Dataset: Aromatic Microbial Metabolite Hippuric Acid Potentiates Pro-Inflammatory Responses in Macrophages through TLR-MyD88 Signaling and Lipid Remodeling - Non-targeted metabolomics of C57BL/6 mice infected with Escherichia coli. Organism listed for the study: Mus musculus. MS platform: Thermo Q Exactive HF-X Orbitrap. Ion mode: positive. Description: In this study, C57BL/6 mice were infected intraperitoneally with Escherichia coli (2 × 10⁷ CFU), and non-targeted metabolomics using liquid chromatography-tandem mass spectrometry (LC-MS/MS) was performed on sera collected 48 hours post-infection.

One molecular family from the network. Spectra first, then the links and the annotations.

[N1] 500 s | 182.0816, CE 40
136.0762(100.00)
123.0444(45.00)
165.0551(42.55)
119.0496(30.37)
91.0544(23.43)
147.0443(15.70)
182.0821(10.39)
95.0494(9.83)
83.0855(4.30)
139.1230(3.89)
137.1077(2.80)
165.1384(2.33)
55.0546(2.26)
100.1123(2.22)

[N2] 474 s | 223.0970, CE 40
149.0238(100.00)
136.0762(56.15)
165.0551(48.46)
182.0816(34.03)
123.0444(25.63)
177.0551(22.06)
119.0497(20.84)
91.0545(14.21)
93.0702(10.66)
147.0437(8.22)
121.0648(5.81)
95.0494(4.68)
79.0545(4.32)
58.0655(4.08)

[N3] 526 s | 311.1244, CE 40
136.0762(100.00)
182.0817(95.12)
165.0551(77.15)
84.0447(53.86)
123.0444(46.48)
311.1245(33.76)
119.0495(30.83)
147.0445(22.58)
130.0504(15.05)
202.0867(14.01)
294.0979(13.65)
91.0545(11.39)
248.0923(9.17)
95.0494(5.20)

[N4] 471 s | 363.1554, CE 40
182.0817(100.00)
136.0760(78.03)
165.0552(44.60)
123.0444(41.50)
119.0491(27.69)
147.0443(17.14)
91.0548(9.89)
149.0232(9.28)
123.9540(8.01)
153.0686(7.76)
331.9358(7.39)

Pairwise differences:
N4 = N3 +C4H4 (52.0310)
N3 = N1 +C5H7NO3 (129.0428)
N4 = N2 +C6H8N2O2 (140.0584)

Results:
N3: Neutral formula C14H18N2O6 ([M+H]+); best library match Glutamyltyrosine, SMILES NC(CCC(O)=NC(Cc1ccc(O)cc1)C(=O)O)C(=O)O.
N4: The ion is C18H23N2O6+.
N1: Neutral formula C9H11NO3 ([M+H]+); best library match Tyrosine, SMILES NC(Cc1ccc(O)cc1)C(=O)O.
N2: Likely formula C12H14O4 ([M+H]+, ion C12H15O4+).
